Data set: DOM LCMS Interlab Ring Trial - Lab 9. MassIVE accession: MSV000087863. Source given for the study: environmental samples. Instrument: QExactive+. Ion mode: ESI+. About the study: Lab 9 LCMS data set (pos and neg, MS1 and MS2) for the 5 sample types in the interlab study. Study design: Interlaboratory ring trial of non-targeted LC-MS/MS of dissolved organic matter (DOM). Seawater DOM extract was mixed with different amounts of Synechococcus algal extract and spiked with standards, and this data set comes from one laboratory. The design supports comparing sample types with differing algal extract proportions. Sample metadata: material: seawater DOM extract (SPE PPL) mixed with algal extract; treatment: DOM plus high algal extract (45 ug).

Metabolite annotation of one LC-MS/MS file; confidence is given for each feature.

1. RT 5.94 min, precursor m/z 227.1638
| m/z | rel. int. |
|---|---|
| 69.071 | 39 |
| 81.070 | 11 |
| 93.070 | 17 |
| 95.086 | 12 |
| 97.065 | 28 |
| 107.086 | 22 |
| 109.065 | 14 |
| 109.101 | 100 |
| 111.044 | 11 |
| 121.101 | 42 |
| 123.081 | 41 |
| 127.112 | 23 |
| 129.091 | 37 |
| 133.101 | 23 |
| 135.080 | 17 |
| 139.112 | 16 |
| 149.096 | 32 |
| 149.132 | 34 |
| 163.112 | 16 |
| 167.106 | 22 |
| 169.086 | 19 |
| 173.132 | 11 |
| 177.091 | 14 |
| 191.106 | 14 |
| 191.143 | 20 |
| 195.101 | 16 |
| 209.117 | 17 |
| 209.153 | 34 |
Composition C13H23O3+; not identified further.
Fragment ions: 209.153 C13H21O2+; 191.143 C13H19O+; 173.132 C13H17+; 169.086 C9H13O3+; 167.106 C10H15O2+; 163.112 C11H15O+; 149.132 C11H17+; 149.096 C10H13O+; 139.112 C9H15O+; 133.101 C10H13+; 129.091 C7H13O2+; 127.112 C8H15O+; 123.081 C8H11O+; 121.101 C9H13+; 111.044 C6H7O2+; 109.101 C8H13+; 109.065 C7H9O+; 107.086 C8H11+; 97.065 C6H9O+; 95.086 C7H11+; 93.070 C7H9+; 81.070 C6H9+; 69.071 C5H9+

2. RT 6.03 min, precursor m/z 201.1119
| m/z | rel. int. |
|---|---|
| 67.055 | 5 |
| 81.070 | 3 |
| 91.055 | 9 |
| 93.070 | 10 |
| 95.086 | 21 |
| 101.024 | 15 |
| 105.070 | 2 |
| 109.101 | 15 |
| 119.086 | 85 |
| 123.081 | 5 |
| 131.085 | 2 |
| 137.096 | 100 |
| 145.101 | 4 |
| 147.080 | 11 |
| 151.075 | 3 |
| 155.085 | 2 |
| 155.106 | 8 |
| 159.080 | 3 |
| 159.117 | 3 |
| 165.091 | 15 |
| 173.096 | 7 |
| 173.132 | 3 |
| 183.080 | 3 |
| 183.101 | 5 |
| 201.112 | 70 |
Composition C10H17O4+; not identified further.
Fragment ions: 201.112 C10H17O4+ (precursor); 183.101 C10H15O3+; 165.091 C10H13O2+; 155.106 C9H15O2+; 147.080 C10H11O+; 137.096 C9H13O+; 123.081 C8H11O+; 119.086 C9H11+; 109.101 C8H13+; 101.024 C4H5O3+; 95.086 C7H11+; 93.070 C7H9+; 91.055 C7H7+; 67.055 C5H7+

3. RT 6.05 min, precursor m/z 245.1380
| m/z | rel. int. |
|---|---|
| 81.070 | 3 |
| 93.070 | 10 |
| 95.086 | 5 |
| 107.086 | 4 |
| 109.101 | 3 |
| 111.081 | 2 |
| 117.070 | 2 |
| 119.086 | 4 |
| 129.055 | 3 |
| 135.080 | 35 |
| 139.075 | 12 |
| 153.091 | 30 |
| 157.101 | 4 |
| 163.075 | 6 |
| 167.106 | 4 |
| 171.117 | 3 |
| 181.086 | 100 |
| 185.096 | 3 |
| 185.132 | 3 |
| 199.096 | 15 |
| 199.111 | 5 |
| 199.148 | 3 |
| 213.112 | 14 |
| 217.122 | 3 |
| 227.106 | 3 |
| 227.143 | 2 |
Likely formula C12H20O5 ([M+H]+, ion C12H21O5+).
Fragment ions: 213.112 C11H17O4+; 199.096 C10H15O4+; 181.086 C10H13O3+; 167.106 C10H15O2+; 163.075 C10H11O2+; 153.091 C9H13O2+; 139.075 C8H11O2+; 135.080 C9H11O+; 119.086 C9H11+; 107.086 C8H11+; 95.086 C7H11+; 93.070 C7H9+

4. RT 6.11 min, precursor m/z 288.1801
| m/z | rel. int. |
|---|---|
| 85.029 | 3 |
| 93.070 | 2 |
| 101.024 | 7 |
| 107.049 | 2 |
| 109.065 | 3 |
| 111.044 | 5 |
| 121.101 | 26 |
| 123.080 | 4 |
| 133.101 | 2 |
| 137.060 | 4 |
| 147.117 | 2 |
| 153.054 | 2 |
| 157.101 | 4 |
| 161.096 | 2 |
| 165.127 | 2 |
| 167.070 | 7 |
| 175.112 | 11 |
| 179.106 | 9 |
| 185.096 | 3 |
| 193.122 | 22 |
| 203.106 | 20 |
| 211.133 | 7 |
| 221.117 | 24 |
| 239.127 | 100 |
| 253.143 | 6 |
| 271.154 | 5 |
Likely formula C14H22O5 ([M+NH4]+, ion C14H26NO5+).
Fragment ions: 271.154 C14H23O5+; 253.143 C14H21O4+; 239.127 C13H19O4+; 221.117 C13H17O3+; 211.133 C12H19O3+; 203.106 C13H15O2+; 193.122 C12H17O2+; 179.106 C11H15O2+; 175.112 C12H15O+; 137.060 C8H9O2+; 123.080 C8H11O+; 121.101 C9H13+; 111.044 C6H7O2+; 101.024 C4H5O3+

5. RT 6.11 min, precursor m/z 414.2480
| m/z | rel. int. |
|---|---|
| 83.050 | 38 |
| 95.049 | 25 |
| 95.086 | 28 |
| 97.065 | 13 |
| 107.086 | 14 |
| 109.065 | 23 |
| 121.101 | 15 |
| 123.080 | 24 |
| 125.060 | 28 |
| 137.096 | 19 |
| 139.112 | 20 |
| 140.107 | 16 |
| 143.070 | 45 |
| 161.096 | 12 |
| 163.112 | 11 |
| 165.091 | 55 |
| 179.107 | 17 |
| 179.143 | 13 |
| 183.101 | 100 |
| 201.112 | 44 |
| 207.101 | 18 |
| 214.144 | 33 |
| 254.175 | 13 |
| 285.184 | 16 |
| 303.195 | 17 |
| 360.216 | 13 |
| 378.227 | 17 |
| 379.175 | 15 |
Likely formula C21H35NO7 ([M+H]+, ion C21H36NO7+).
Fragment ions: 254.175 C14H24NO3+; 214.144 C11H20NO3+; 207.101 C12H15O3+; 201.112 C10H17O4+; 183.101 C10H15O3+; 179.143 C12H19O+; 179.107 C11H15O2+; 165.091 C10H13O2+; 163.112 C11H15O+; 161.096 C11H13O+; 143.070 C7H11O3+; 140.107 C8H14NO+; 139.112 C9H15O+; 137.096 C9H13O+; 125.060 C7H9O2+; 123.080 C8H11O+; 121.101 C9H13+; 109.065 C7H9O+; 107.086 C8H11+; 97.065 C6H9O+; 95.086 C7H11+; 95.049 C6H7O+; 83.050 C5H7O+

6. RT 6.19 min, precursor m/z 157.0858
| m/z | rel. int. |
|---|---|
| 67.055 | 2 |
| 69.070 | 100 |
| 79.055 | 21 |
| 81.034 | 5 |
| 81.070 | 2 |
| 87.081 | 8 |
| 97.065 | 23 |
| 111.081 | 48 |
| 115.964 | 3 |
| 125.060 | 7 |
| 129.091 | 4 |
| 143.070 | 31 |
Composition C8H13O3+; not identified further. Possibly formed in the source.
Fragment ions: 143.070 C7H11O3+; 125.060 C7H9O2+; 111.081 C7H11O+; 97.065 C6H9O+; 87.081 C5H11O+; 81.034 C5H5O+; 79.055 C6H7+; 69.070 C5H9+

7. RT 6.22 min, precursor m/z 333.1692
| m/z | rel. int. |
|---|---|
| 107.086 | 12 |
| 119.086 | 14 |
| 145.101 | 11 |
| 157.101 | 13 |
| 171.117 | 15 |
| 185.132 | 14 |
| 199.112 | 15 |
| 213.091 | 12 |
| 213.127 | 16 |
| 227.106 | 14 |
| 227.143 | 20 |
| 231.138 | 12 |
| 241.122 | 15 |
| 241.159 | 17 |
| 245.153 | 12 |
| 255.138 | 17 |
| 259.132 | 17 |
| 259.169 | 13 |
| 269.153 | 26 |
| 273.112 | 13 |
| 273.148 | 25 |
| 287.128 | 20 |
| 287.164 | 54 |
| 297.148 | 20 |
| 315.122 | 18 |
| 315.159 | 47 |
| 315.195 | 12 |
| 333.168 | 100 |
Composition C19H25O5+; not identified further.
Fragment ions: 333.168 C19H25O5+ (precursor); 287.164 C18H23O3+; 287.128 C17H19O4+; 273.112 C16H17O4+; 269.153 C18H21O2+; 259.169 C17H23O2+; 259.132 C16H19O3+; 255.138 C17H19O2+; 241.159 C17H21O+; 241.122 C16H17O2+; 231.138 C15H19O2+; 227.143 C16H19O+; 227.106 C15H15O2+; 213.127 C15H17O+; 213.091 C14H13O2+; 199.112 C14H15O+; 185.132 C14H17+; 171.117 C13H15+; 157.101 C12H13+; 145.101 C11H13+; 119.086 C9H11+; 107.086 C8H11+

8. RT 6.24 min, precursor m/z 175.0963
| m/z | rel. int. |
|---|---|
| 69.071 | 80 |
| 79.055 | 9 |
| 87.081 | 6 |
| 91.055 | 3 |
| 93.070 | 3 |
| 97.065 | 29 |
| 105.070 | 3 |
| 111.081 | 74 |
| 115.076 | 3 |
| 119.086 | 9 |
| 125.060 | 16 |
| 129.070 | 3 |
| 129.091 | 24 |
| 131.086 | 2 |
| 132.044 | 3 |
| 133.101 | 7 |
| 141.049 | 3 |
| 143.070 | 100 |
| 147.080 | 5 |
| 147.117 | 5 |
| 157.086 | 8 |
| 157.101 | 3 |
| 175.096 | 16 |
Composition C8H15O4+; not identified further. Possibly formed in the source.
Fragment ions: 175.096 C8H15O4+ (precursor); 157.086 C8H13O3+; 143.070 C7H11O3+; 129.091 C7H13O2+; 125.060 C7H9O2+; 111.081 C7H11O+; 97.065 C6H9O+; 87.081 C5H11O+; 79.055 C6H7+; 69.071 C5H9+

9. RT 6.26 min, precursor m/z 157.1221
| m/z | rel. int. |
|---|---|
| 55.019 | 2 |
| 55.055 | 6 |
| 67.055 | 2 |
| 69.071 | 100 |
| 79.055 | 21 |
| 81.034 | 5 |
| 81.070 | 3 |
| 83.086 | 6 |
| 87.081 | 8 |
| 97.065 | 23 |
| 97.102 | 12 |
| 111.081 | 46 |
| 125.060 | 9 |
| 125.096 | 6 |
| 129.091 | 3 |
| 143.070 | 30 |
Likely formula C9H16O2 ([M+H]+, ion C9H17O2+).
Fragment ions: 125.096 C8H13O+; 111.081 C7H11O+; 97.102 C7H13+; 97.065 C6H9O+; 87.081 C5H11O+; 83.086 C6H11+; 81.034 C5H5O+; 79.055 C6H7+; 69.071 C5H9+; 55.055 C4H7+

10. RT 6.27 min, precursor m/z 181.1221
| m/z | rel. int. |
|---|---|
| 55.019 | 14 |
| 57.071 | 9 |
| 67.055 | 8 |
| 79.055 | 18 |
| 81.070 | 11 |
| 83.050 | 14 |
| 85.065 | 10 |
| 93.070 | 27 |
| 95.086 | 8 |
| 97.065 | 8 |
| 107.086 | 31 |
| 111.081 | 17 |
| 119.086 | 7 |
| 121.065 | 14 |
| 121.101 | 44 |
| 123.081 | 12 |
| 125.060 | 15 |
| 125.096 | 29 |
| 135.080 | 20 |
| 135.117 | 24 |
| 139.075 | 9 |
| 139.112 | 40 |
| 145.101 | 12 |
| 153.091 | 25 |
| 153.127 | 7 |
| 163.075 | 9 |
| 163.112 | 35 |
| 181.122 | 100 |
Composition C11H17O2+; not identified further.
Fragment ions: 181.122 C11H17O2+ (precursor); 163.112 C11H15O+; 153.127 C10H17O+; 153.091 C9H13O2+; 145.101 C11H13+; 139.112 C9H15O+; 139.075 C8H11O2+; 135.117 C10H15+; 135.080 C9H11O+; 125.096 C8H13O+; 125.060 C7H9O2+; 123.081 C8H11O+; 121.101 C9H13+; 121.065 C8H9O+; 119.086 C9H11+; 111.081 C7H11O+; 107.086 C8H11+; 97.065 C6H9O+; 95.086 C7H11+; 93.070 C7H9+; 85.065 C5H9O+; 83.050 C5H7O+; 81.070 C6H9+; 79.055 C6H7+; 67.055 C5H7+; 57.071 C4H9+; 55.019 C3H3O+

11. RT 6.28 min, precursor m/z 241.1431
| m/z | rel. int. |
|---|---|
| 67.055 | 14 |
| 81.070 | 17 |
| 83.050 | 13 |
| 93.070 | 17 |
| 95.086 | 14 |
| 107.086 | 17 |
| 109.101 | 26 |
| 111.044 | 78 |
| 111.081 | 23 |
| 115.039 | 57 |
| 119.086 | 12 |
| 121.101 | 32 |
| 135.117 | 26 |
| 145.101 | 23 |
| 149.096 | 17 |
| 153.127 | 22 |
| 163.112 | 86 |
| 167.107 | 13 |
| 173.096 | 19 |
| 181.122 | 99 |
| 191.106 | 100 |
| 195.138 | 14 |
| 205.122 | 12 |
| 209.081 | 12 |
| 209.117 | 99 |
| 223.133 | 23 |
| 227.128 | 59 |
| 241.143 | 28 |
Composition C13H21O4+; not identified further.
Ranked candidates for C13H20O4 [M+H]+: methyl 7-(3-hydroxy-5-oxocyclopenten-1-yl)heptanoate, COC(=O)CCCCCCC1=CC(O)CC1=O (0.09); methyl 7-(2,5-dioxocyclopentyl)heptanoate, COC(=O)CCCCCCC1C(=O)CCC1=O (0.09); methyl 7-(2-methyl-5-oxo-2H-furan-4-yl)heptanoate, COC(=O)CCCCCCC1=CC(C)OC1=O (0.04); methyl 7-(4-hydroxy-5-oxocyclopenten-1-yl)heptanoate, COC(=O)CCCCCCC1=CCC(O)C1=O (0.04); none of these (0.74)
Fragment ions: 241.143 C13H21O4+ (precursor); 227.128 C12H19O4+; 223.133 C13H19O3+; 209.117 C12H17O3+; 205.122 C13H17O2+; 195.138 C12H19O2+; 191.106 C12H15O2+; 181.122 C11H17O2+; 173.096 C12H13O+; 167.107 C10H15O2+; 163.112 C11H15O+; 153.127 C10H17O+; 149.096 C10H13O+; 145.101 C11H13+; 135.117 C10H15+; 121.101 C9H13+; 119.086 C9H11+; 115.039 C5H7O3+; 111.081 C7H11O+; 111.044 C6H7O2+; 109.101 C8H13+; 107.086 C8H11+; 95.086 C7H11+; 93.070 C7H9+; 83.050 C5H7O+; 81.070 C6H9+; 67.055 C5H7+

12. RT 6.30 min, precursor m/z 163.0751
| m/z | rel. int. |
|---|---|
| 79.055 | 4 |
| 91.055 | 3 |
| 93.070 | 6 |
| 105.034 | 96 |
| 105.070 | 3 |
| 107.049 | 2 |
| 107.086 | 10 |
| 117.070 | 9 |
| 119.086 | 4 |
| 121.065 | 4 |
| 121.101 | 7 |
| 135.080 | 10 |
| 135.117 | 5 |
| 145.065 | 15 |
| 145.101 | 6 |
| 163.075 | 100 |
Composition C10H11O2+; not identified further.
Fragment ions: 163.075 C10H11O2+ (precursor); 145.065 C10H9O+; 135.080 C9H11O+; 121.065 C8H9O+; 119.086 C9H11+; 117.070 C9H9+; 107.086 C8H11+; 105.034 C7H5O+; 93.070 C7H9+

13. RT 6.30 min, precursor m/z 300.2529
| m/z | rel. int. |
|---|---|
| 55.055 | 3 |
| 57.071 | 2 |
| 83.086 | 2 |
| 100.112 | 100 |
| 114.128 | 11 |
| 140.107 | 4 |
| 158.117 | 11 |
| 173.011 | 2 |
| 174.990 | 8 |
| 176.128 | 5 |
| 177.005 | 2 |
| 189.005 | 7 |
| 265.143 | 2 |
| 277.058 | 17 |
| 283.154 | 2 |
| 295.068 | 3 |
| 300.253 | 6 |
Composition C17H34NO3+; not identified further.
Fragment ions: 300.253 C17H34NO3+ (precursor); 176.128 C8H18NO3+; 158.117 C8H16NO2+; 140.107 C8H14NO+; 114.128 C7H16N+; 100.112 C6H14N+

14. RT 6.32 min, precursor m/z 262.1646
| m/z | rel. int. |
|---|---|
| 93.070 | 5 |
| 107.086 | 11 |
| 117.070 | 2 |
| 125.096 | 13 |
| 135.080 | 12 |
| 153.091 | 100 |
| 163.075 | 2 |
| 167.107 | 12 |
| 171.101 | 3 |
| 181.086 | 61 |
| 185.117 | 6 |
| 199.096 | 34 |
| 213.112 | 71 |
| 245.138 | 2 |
Likely formula C12H20O5 ([M+NH4]+, ion C12H24NO5+).
Ranked candidates for C12H20O5 [M+NH4]+: dimethyl 4-oxodecanedioate, COC(=O)CCCCCC(=O)CCC(=O)OC (0.42); dimethyl 5-oxodecanedioate, COC(=O)CCCCC(=O)CCCC(=O)OC (0.04); none of these (0.54)
Fragment ions: 213.112 C11H17O4+; 199.096 C10H15O4+; 185.117 C10H17O3+; 181.086 C10H13O3+; 167.107 C10H15O2+; 153.091 C9H13O2+; 135.080 C9H11O+; 125.096 C8H13O+; 107.086 C8H11+; 93.070 C7H9+

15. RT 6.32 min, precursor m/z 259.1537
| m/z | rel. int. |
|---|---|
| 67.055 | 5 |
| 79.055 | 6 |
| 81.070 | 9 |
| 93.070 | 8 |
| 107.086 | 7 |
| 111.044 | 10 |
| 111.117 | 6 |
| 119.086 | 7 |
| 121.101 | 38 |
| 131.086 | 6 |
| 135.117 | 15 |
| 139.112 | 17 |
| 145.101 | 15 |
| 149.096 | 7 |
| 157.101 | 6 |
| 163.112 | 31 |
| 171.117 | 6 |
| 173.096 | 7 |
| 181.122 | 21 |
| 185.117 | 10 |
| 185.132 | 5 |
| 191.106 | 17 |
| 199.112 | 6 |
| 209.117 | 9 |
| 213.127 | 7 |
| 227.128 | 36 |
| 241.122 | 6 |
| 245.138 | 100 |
Likely formula C13H22O5 ([M+H]+, ion C13H23O5+).
Fragment ions: 245.138 C12H21O5+; 227.128 C12H19O4+; 209.117 C12H17O3+; 191.106 C12H15O2+; 185.117 C10H17O3+; 181.122 C11H17O2+; 173.096 C12H13O+; 163.112 C11H15O+; 157.101 C12H13+; 149.096 C10H13O+; 145.101 C11H13+; 139.112 C9H15O+; 135.117 C10H15+; 131.086 C10H11+; 121.101 C9H13+; 119.086 C9H11+; 111.117 C8H15+; 111.044 C6H7O2+; 107.086 C8H11+; 93.070 C7H9+; 81.070 C6H9+; 79.055 C6H7+; 67.055 C5H7+

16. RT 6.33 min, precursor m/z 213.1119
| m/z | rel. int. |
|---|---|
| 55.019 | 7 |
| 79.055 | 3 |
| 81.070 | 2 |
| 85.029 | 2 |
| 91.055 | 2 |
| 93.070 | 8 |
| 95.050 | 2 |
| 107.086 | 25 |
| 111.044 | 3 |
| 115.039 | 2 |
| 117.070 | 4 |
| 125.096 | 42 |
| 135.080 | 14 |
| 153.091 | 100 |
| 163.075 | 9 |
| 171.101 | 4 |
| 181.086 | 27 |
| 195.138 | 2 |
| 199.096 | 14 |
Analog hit: Genipin | COC(=O)C1=COC(O)C2C(CO)=CCC12 | [M+H-H2O]+ | delta +4.0313 | +H4. That gives C11H17O4+. The scaffold is a hypothesis. Co-elutes with 14, which gives this ion as a fragment: possibly formed in the source.
Fragment ions: 199.096 C10H15O4+; 181.086 C10H13O3+; 171.101 C9H15O3+; 163.075 C10H11O2+; 153.091 C9H13O2+; 135.080 C9H11O+; 125.096 C8H13O+; 107.086 C8H11+; 95.050 C6H7O+; 93.070 C7H9+; 91.055 C7H7+; 81.070 C6H9+; 79.055 C6H7+; 55.019 C3H3O+

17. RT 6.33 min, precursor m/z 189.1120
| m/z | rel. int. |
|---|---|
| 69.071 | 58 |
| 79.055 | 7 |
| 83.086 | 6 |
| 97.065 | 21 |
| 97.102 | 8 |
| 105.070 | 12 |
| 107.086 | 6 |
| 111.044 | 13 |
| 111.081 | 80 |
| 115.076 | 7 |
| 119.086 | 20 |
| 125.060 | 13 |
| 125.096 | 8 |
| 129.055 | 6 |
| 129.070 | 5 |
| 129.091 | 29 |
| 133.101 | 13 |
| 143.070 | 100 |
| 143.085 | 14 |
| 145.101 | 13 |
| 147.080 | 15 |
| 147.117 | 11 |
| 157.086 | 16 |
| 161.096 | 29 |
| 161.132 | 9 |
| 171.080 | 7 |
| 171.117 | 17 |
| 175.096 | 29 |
Likely formula C9H16O4 ([M+H]+, ion C9H17O4+).
Fragment ions: 175.096 C8H15O4+; 157.086 C8H13O3+; 143.070 C7H11O3+; 129.091 C7H13O2+; 129.055 C6H9O3+; 125.096 C8H13O+; 125.060 C7H9O2+; 115.076 C6H11O2+; 111.081 C7H11O+; 111.044 C6H7O2+; 107.086 C8H11+; 105.070 C8H9+; 97.102 C7H13+; 97.065 C6H9O+; 83.086 C6H11+; 79.055 C6H7+; 69.071 C5H9+

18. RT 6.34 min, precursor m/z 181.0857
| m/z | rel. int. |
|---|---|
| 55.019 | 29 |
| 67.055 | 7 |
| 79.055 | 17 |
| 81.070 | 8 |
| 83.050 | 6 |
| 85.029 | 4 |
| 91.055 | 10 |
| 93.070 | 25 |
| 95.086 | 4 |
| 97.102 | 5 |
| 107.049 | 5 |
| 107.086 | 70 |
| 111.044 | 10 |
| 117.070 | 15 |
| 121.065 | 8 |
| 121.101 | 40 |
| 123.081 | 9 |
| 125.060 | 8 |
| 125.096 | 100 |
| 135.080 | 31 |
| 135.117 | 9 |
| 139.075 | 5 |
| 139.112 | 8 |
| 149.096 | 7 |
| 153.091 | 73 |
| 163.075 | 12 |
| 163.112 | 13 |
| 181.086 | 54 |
Composition C10H13O3+; not identified further. Co-elutes with 14, which gives this ion as a fragment: possibly formed in the source.
Fragment ions: 181.086 C10H13O3+ (precursor); 163.075 C10H11O2+; 153.091 C9H13O2+; 139.075 C8H11O2+; 135.080 C9H11O+; 125.096 C8H13O+; 125.060 C7H9O2+; 123.081 C8H11O+; 121.065 C8H9O+; 117.070 C9H9+; 111.044 C6H7O2+; 107.086 C8H11+; 107.049 C7H7O+; 97.102 C7H13+; 95.086 C7H11+; 93.070 C7H9+; 91.055 C7H7+; 85.029 C4H5O2+; 83.050 C5H7O+; 81.070 C6H9+; 79.055 C6H7+; 67.055 C5H7+; 55.019 C3H3O+

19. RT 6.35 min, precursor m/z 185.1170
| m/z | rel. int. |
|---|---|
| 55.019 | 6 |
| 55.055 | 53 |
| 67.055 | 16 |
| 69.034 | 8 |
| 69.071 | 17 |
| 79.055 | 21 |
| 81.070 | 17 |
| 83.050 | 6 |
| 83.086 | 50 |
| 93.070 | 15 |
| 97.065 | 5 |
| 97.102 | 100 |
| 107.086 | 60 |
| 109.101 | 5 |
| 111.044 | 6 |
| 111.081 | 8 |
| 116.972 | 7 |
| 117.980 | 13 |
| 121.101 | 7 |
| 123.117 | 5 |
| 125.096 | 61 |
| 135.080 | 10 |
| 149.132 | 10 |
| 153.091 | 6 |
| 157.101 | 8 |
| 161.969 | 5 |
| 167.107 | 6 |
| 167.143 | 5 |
Level 3: related to the [M+H-H2O]+ ion of Azelaic acid, O=C(O)CCCCCCCC(=O)O, with +CH2 (+14.0157 Da). That gives C10H17O3+. The link is tentative.
Fragment ions: 135.080 C9H11O+; 125.096 C8H13O+; 121.101 C9H13+; 111.081 C7H11O+; 109.101 C8H13+; 107.086 C8H11+; 97.102 C7H13+; 97.065 C6H9O+; 93.070 C7H9+; 83.086 C6H11+; 83.050 C5H7O+; 81.070 C6H9+; 79.055 C6H7+; 69.071 C5H9+; 69.034 C4H5O+; 67.055 C5H7+; 55.055 C4H7+; 55.019 C3H3O+

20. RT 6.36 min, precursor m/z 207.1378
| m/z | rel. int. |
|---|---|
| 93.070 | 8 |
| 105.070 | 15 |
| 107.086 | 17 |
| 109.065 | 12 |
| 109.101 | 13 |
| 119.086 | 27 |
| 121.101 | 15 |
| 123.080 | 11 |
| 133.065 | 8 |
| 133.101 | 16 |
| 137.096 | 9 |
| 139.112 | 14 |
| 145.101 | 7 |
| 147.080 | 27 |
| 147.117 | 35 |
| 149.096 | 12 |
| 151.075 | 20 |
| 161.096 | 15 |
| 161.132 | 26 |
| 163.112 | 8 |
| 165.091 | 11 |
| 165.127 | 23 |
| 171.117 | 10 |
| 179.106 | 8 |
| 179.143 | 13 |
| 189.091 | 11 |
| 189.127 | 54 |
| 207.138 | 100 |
Composition C13H19O2+; not identified further.
Fragment ions: 207.138 C13H19O2+ (precursor); 189.127 C13H17O+; 179.143 C12H19O+; 179.106 C11H15O2+; 171.117 C13H15+; 165.127 C11H17O+; 165.091 C10H13O2+; 163.112 C11H15O+; 161.132 C12H17+; 161.096 C11H13O+; 151.075 C9H11O2+; 149.096 C10H13O+; 147.117 C11H15+; 147.080 C10H11O+; 145.101 C11H13+; 139.112 C9H15O+; 137.096 C9H13O+; 133.101 C10H13+; 133.065 C9H9O+; 123.080 C8H11O+; 121.101 C9H13+; 119.086 C9H11+; 109.101 C8H13+; 109.065 C7H9O+; 107.086 C8H11+; 105.070 C8H9+; 93.070 C7H9+
